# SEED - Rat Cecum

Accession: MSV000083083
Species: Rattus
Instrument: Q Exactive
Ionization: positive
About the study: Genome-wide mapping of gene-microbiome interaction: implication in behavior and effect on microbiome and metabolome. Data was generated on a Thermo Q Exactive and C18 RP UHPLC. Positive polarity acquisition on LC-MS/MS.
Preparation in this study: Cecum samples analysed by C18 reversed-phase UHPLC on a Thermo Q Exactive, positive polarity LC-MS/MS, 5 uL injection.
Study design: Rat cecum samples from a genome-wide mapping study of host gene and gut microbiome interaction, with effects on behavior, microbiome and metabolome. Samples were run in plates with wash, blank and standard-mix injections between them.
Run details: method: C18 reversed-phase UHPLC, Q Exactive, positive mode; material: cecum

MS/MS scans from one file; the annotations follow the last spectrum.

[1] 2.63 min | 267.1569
mz:97.065 int:18 = C6H9O+ / mz:183.006 int:4 /
mz:229.971 int:5 / mz:249.147 int:7 = C13H22NaO3+ /
mz:267.156 int:100 = C13H24NaO4+ precursor
[2] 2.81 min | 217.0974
mz:148.075 int:20 = C9H10NO+ / mz:157.026 int:4 /
mz:174.079 int:7 / mz:175.087 int:100 = C10H11N2O+ /
mz:176.071 int:4 = C10H10NO2+ / mz:176.089 int:3 /
mz:200.071 int:8 = C12H10NO2+ / mz:217.098 int:16 = C12H13N2O2+ precursor
[3] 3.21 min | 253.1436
mz:135.081 int:100 = C9H11O+ / mz:154.817 int:7 /
mz:156.997 int:7 / mz:172.843 int:6 /
mz:193.122 int:82 = C12H17O2+ / mz:195.101 int:14 = C11H15O3+ /
mz:205.125 int:7 / mz:235.134 int:10 /
mz:253.143 int:11 = C14H21O4+ precursor
[4] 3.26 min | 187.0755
mz:56.932 int:5 / mz:88.022 int:39 /
mz:131.086 int:14 = C10H11+ / mz:144.081 int:12 /
mz:145.065 int:95 = C10H9O+ / mz:145.102 int:28 /
mz:146.069 int:8 / mz:159.081 int:13 = C11H11O+ /
mz:159.118 int:28 / mz:184.096 int:7 /
mz:187.075 int:100 = C12H11O2+ precursor
[5] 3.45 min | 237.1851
mz:63.899 int:4 / mz:67.055 int:8 = C5H7+ /
mz:81.070 int:32 = C6H9+ / mz:83.086 int:10 = C6H11+ /
mz:95.086 int:100 = C7H11+ / mz:107.086 int:9 = C8H11+ /
mz:109.101 int:60 = C8H13+ / mz:121.101 int:39 = C9H13+ /
mz:123.117 int:43 = C9H15+ / mz:135.117 int:6 = C10H15+ /
mz:137.133 int:9 = C10H17+ / mz:173.180 int:5 /
mz:177.164 int:22 = C13H21+ / mz:181.123 int:6 = C11H17O2+ /
mz:191.100 int:5 / mz:191.180 int:5 = C14H23+ /
mz:219.174 int:7 = C15H23O+ / mz:237.185 int:63 = C15H25O2+ precursor
[6] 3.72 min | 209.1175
mz:57.003 int:3 / mz:57.952 int:3 /
mz:60.062 int:4 / mz:60.979 int:4 /
mz:84.960 int:35 / mz:85.881 int:5 /
mz:102.971 int:5 / mz:107.085 int:6 = C8H11+ /
mz:135.080 int:6 = C9H11O+ / mz:143.997 int:9 /
mz:149.060 int:6 = C9H9O2+ / mz:149.096 int:81 = C10H13O+ /
mz:149.131 int:4 / mz:150.063 int:5 /
mz:163.112 int:75 = C11H15O+ / mz:191.107 int:5 = C12H15O2+ /
mz:209.117 int:100 = C12H17O3+ precursor
[7] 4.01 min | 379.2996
mz:81.070 int:16 = C6H9+ / mz:95.086 int:5 = C7H11+ /
mz:107.086 int:7 = C8H11+ / mz:109.101 int:21 = C8H13+ /
mz:143.086 int:8 = C11H11+ / mz:145.102 int:7 = C11H13+ /
mz:147.117 int:6 = C11H15+ / mz:157.102 int:7 = C12H13+ /
mz:171.117 int:13 = C13H15+ / mz:185.132 int:6 = C14H17+ /
mz:197.133 int:8 = C15H17+ / mz:199.148 int:6 = C15H19+ /
mz:211.148 int:6 = C16H19+ / mz:251.180 int:8 = C19H23+ /
mz:253.196 int:20 = C19H25+ / mz:297.220 int:7 = C21H29O+ /
mz:361.292 int:8 / mz:379.299 int:100 = C27H39O+ precursor
[8] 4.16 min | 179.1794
mz:56.965 int:71 / mz:57.070 int:9 = C4H9+ /
mz:67.055 int:13 = C5H7+ / mz:69.070 int:6 = C5H9+ /
mz:71.086 int:4 / mz:81.070 int:39 = C6H9+ /
mz:95.085 int:69 = C7H11+ / mz:97.991 int:29 /
mz:109.101 int:100 = C8H13+ / mz:110.105 int:4 /
mz:116.002 int:20 / mz:120.081 int:4 /
mz:123.117 int:74 = C9H15+ / mz:124.120 int:4 /
mz:134.012 int:6 / mz:137.132 int:21 = C10H17+ /
mz:138.091 int:5 / mz:179.179 int:40 = C13H23+ precursor
[9] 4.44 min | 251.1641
mz:81.070 int:13 = C6H9+ / mz:91.054 int:5 = C7H7+ /
mz:93.070 int:9 = C7H9+ / mz:95.085 int:6 = C7H11+ /
mz:107.085 int:10 = C8H11+ / mz:109.101 int:6 = C8H13+ /
mz:121.101 int:14 = C9H13+ / mz:125.096 int:27 = C8H13O+ /
mz:131.085 int:9 = C10H11+ / mz:135.080 int:6 = C9H11O+ /
mz:145.101 int:5 = C11H13+ / mz:147.117 int:11 = C11H15+ /
mz:149.096 int:8 = C10H13O+ / mz:177.091 int:7 = C11H13O2+ /
mz:187.148 int:28 = C14H19+ / mz:205.159 int:34 = C14H21O+ /
mz:233.154 int:20 = C15H21O2+ / mz:251.164 int:100 = C15H23O3+ precursor
[10] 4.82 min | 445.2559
mz:97.065 int:8 = C6H9O+ / mz:125.850 int:6 /
mz:159.116 int:9 = C12H15+ / mz:242.935 int:6 /
mz:271.203 int:5 = C17H28NaO+ / mz:276.772 int:5 /
mz:427.245 int:100 = C24H36NaO5+ / mz:428.249 int:13 /
mz:445.257 int:33 = C24H38NaO6+ precursor
[11] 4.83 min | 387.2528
mz:81.070 int:15 = C6H9+ / mz:93.070 int:8 = C7H9+ /
mz:95.085 int:8 = C7H11+ / mz:105.070 int:14 = C8H9+ /
mz:107.085 int:15 = C8H11+ / mz:119.085 int:13 = C9H11+ /
mz:133.101 int:19 = C10H13+ / mz:135.117 int:13 = C10H15+ /
mz:145.101 int:9 = C11H13+ / mz:147.117 int:20 = C11H15+ /
mz:159.117 int:12 = C12H15+ / mz:175.112 int:9 = C12H15O+ /
mz:181.122 int:14 = C11H17O2+ / mz:333.221 int:8 = C24H29O+ /
mz:341.247 int:27 / mz:351.231 int:26 = C24H31O2+ /
mz:369.243 int:41 = C24H33O3+ / mz:387.253 int:100 = C24H35O4+ precursor
[12] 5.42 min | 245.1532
mz:72.902 int:5 / mz:95.086 int:6 = C7H11+ /
mz:119.086 int:7 = C9H11+ / mz:145.101 int:10 = C11H13+ /
mz:157.102 int:11 = C12H13+ / mz:171.118 int:6 = C13H15+ /
mz:173.861 int:6 / mz:185.133 int:8 = C14H17+ /
mz:191.214 int:5 / mz:199.148 int:100 = C15H19+ /
mz:200.153 int:7 / mz:227.142 int:7 = C16H19O+ /
mz:245.153 int:42 = C16H21O2+ precursor
[13] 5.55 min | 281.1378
mz:57.034 int:12 = C3H5O+ / mz:61.029 int:7 = C2H5O2+ /
mz:63.975 int:5 / mz:69.034 int:20 = C4H5O+ /
mz:81.034 int:7 = C5H5O+ / mz:83.049 int:12 = C5H7O+ /
mz:85.029 int:7 = C4H5O2+ / mz:91.039 int:10 = C3H7O3+ /
mz:92.971 int:6 / mz:107.086 int:51 = C8H11+ /
mz:111.044 int:9 = C6H7O2+ / mz:121.899 int:6 /
mz:129.055 int:8 = C6H9O3+ / mz:135.080 int:100 = C9H11O+ /
mz:136.127 int:5 / mz:243.796 int:7 /
mz:261.055 int:7
[14] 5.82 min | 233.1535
mz:51.984 int:6 / mz:53.979 int:7 /
mz:57.070 int:7 = C4H9+ / mz:95.918 int:9 /
mz:119.086 int:15 = C9H11+ / mz:119.872 int:7 /
mz:138.840 int:9 / mz:145.101 int:50 = C11H13+ /
mz:147.849 int:10 / mz:187.148 int:100 = C14H19+ /
mz:217.159 int:46 / mz:233.155 int:69 = C15H21O2+ precursor

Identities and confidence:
1 (267.1569): Composition C13H24NaO4+; not identified further.
2 (217.0974): Best ion formula, uncertain: C12H13N2O2+. This ion alone may not settle the call.
3 (253.1436): Ion C14H21O4+, likely [M+H]+ of C14H20O4; structure open.
4 (187.0755): Composition C12H11O2+; not identified further.
5 (237.1851): Composition C15H25O2+; not identified further.
6 (209.1175): Composition C12H17O3+; not identified further.
7 (379.2996): Composition C27H39O+; not identified further. Likely class: Steroids and steroid derivatives.
8 (179.1794): Composition C13H23+; not identified further.
9 (251.1641): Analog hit: Damsin | C=C1C(=O)OC2C1CCC(C)C1CCC(=O)C12C | [M+H]+ | delta +2.0157 | +H2. That gives C15H22O3 ([M+H]+). Treat the relationship as a lead only.
10 (445.2559): Ion C24H38NaO6+, likely [M+Na]+ of C24H38O6; structure open. Likely class: Steroids and steroid derivatives.
11 (387.2528): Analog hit: Muricholic acid | CC(CCC(=O)O)C1CCC2C3C(O)C(O)C4CC(O)CCC4(C)C3CCC12C | [M+H-2H2O]+ | delta +13.9793 | +O -H2. That gives C24H35O4+. The link is tentative.
12 (245.1532): Composition C16H21O2+; not identified further.
13 (281.1378): Composition C15H21O5+; not identified further.
Ranked candidates for C15H22O6 [M+H-H2O]+: Cc1ccc(C2OC(CO)C(O)C(C(O)CO)O2)cc1C 0.27; Cc1ccc(C2OCC(O)C(C(O)C(O)CO)O2)cc1C 0.09; Cc1ccc(C2OCC(O)C(C(O)C(O)CO)O2)c(C)c1 0.07; none of these 0.57
14 (233.1535): Composition C15H21O2+; not identified further.
